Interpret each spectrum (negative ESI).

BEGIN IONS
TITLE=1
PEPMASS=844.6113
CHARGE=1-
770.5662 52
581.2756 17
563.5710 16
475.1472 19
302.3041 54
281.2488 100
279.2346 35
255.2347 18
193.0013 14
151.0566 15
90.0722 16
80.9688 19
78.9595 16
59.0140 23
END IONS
Ion formula C46H87NO10P-; adduct and structure open. Confidence 0.98. tR 14.4 min. CE 40.
Peaks: 59.0140 C2H3O2-; 78.9595 O3P-; 151.0566 C12H7-; 279.2346 C18H31O2-; 281.2488 C18H33O2-

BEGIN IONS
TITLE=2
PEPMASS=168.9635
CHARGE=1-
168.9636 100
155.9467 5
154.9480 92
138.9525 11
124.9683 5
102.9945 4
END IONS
Precursor ion composition C5H4Cl2FO-; no structure assigned. tR 14.4 min. CE 40.
Peaks: 138.9525 C4H2Cl2F- (loss of CH2O); 154.9480 C4H2Cl2FO- (loss of CH2); 168.9636 precursor

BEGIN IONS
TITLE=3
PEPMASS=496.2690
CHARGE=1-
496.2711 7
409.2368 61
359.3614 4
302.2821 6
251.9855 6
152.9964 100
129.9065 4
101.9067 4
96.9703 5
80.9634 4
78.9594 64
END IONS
Ion formula C22H43NO9P-; adduct and structure open. Confidence 1.00. tR 14.5 min. CE 40.
Peaks: 78.9594 O3P-; 96.9703 H2O4P-; 152.9964 C3H6O5P-; 409.2368 C19H38O7P- (loss of C3H5NO2); 496.2711 precursor

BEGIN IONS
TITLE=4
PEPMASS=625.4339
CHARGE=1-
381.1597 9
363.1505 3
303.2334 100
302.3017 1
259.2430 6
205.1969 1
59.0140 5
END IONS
Formula only (level 4): ion C35H61O9-; adduct uncertain. tR 14.6 min. CE 40.
Peaks: 59.0140 C2H3O2-; 259.2430 C19H31-; 303.2334 C20H31O2-

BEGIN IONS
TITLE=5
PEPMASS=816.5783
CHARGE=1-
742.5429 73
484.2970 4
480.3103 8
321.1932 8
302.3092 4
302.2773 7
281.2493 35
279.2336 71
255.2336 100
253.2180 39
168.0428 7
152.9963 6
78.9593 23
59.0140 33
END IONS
PC 34:2, C42H80NO8P, [M+CH3COO]-; phosphatidylcholine by its class-specific fragments. Sum composition; the individual chains are not resolved. tR 14.7 min. CE 40.
Peaks: 59.0140 C2H3O2-; 78.9593 O3P-; 152.9963 C3H6O5P-; 168.0428 C4H11NO4P-; 253.2180 C16H29O2-; 255.2336 C16H31O2-; 279.2336 C18H31O2-; 281.2493 C18H33O2-; 321.1932 C15H29O7-; 480.3103 C23H47NO7P-; 742.5429 C41H77NO8P- (loss of C3H6O2)

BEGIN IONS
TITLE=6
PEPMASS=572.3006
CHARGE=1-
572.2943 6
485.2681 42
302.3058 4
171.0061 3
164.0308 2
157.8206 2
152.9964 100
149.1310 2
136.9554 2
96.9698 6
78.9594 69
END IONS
Ion formula C28H47NO9P-; adduct and structure open. Confidence 1.00. tR 14.7 min. CE 40.
Peaks: 78.9594 O3P-; 96.9698 H2O4P-; 152.9964 C3H6O5P-; 485.2681 C25H42O7P- (loss of C3H5NO2); 572.2943 precursor

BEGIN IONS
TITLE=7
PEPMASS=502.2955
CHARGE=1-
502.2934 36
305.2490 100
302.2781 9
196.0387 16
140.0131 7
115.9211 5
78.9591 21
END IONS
[M-H]- of LPE 20:3, C25H46NO7P (rule-based lipid annotation). tR 14.7 min. CE 40.
Peaks: 78.9591 O3P-; 140.0131 C2H7NO4P-; 196.0387 C5H11NO5P-; 305.2490 C20H33O2-; 502.2934 precursor

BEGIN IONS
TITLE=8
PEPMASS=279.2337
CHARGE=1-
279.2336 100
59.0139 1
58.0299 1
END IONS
Ion formula C18H31O2-; adduct and structure open. Another ion of the same compound would help confirm this. Confidence 0.93. tR 14.7 min. CE 40.
Peaks: 59.0139 C2H3O2-; 279.2336 precursor

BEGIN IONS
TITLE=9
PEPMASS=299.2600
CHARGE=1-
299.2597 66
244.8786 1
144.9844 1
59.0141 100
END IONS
Ion formula C18H35O3-; adduct and structure open. Confidence 0.92. tR 14.8 min. CE 40.
Peaks: 59.0141 C2H3O2-; 299.2597 precursor

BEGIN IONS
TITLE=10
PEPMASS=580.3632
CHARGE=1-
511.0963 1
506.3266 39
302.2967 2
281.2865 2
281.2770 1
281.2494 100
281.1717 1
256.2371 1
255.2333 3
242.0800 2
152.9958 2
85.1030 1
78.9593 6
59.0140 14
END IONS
Ion formula C28H55NO9P-; adduct and structure open. Confidence 1.00. tR 14.8 min. CE 40.
Peaks: 59.0140 C2H3O2-; 78.9593 O3P-; 281.2494 C18H33O2-; 506.3266 C25H49NO7P- (loss of C3H6O2)

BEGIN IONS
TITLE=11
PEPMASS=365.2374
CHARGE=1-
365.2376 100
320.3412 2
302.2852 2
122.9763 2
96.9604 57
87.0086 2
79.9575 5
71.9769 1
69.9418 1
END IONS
Likely formula C18H38O5S ([M-H]-, ion C18H37O5S-). Confidence 0.97. tR 14.9 min. CE 40.
Peaks: 96.9604 HO4S-; 122.9763 C2H3O4S-; 365.2376 precursor
Ranked candidates for C18H38O5S [M-H]-: 2-hexadecoxyethyl hydrogen sulfate, CCCCCCCCCCCCCCCCOCCOS(=O)(=O)O (48%); not listed (52%)

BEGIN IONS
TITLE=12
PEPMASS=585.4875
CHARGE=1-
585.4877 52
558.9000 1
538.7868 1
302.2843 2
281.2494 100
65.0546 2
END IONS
Ion formula C36H66NaO4-; adduct and structure open. Another ion of the same compound would help confirm this. Confidence 0.97. tR 14.9 min. CE 40.
Peaks: 281.2494 C18H33O2-; 585.4877 precursor

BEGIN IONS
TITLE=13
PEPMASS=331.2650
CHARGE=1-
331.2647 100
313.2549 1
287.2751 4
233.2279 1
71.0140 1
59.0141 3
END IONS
Ion formula C22H35O2-; adduct and structure open. Possibly formed in the source. Confidence 1.00. tR 15.0 min. CE 40.
Peaks: 59.0141 C2H3O2-; 71.0140 C3H3O2-; 233.2279 C17H29- (loss of C5H6O2); 287.2751 C21H35- (loss of CO2); 313.2549 C22H33O- (loss of H2O); 331.2647 precursor

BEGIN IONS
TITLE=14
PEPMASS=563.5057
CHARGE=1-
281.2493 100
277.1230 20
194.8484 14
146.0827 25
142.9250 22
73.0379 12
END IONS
Ion formula C36H67O4-; adduct and structure open. Confidence 0.99. tR 15.0 min. CE 40.
Peaks: 281.2493 C18H33O2-

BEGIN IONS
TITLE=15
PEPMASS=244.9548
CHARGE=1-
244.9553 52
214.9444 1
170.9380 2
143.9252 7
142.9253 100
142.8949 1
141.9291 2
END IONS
Formula C5H6BrF3N2O ([M-H]-), rings plus double bonds: 2. No structure assigned. tR 15.0 min. CE 40.
Peaks: 142.9253 C3BrN2-; 244.9553 precursor

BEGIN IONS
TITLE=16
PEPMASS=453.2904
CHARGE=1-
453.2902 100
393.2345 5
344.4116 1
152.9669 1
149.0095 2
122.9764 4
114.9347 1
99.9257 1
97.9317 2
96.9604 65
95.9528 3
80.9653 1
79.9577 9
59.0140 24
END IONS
Likely formula C22H46O7S ([M-H]-, ion C22H45O7S-). Confidence 0.97. tR 15.0 min. CE 40.
Peaks: 59.0140 C2H3O2-; 96.9604 HO4S-; 122.9764 C2H3O4S-; 453.2902 precursor
Ranked candidates for C22H46O7S [M-H]-: 2-[2-(2-hexadecoxyethoxy)ethoxy]ethyl hydrogen sulfate, CCCCCCCCCCCCCCCCOCCOCCOCCOS(=O)(=O)O (43%); not listed (57%)

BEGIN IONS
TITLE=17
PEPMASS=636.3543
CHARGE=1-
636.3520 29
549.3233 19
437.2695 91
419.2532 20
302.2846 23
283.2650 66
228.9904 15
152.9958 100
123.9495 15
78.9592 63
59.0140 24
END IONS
Ion formula C30H55NO11P-; adduct and structure open. Class: Glycerophospholipids. Confidence 0.97. tR 15.1 min. CE 40.
Peaks: 59.0140 C2H3O2-; 78.9592 O3P-; 152.9958 C3H6O5P-; 228.9904 C8H6O6P-; 283.2650 C18H35O2-; 437.2695 C21H42O7P-; 636.3520 precursor

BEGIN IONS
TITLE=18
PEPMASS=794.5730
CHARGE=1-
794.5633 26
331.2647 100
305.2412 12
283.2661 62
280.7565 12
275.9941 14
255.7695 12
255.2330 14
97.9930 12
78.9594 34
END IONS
Likely formula C45H82NO8P ([M-H]-, ion C45H81NO8P-). Confidence 0.97. tR 15.1 min. CE 40.
Peaks: 78.9594 O3P-; 255.2330 C16H31O2-; 331.2647 C22H35O2-

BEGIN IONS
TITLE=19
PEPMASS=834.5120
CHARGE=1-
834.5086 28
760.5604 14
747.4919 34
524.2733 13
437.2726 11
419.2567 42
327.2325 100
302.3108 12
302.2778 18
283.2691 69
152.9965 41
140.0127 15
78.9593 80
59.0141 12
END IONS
Lipid: PE 22:6_22:6 (C49H74NO8P, [M-H]-). Double-bond positions are not determined. tR 15.1 min. CE 40.
Peaks: 59.0141 C2H3O2-; 78.9593 O3P-; 140.0127 C2H7NO4P-; 152.9965 C3H6O5P-; 327.2325 C15H36O5P-; 834.5086 precursor

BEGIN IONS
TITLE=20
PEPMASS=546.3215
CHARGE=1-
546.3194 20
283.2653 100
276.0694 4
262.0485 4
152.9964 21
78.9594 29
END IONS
Best ion formula, uncertain: C27H49NO8P-. Class: Glycerophospholipids. Confidence 0.51. tR 15.2 min. CE 40.
Peaks: 78.9594 O3P-; 152.9964 C3H6O5P-; 262.0485 C9H13NO6P-; 283.2653 C18H35O2-; 546.3194 precursor

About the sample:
Organism or sample type: Mus musculus
Acquired on: Thermo Q Exactive HF hybrid Orbitrap
Genotype: wild type
Material: anterior cingulate cortex
Strain: C57 (wild-type control for Shank3b)
Sample metadata: sample source: Anterior Cingulate Cortex; treatment: WT; chromatography: Reversed phase; Thermo Hypersil GOLD aQ (100 x 2.1mm,1.9um)
Title: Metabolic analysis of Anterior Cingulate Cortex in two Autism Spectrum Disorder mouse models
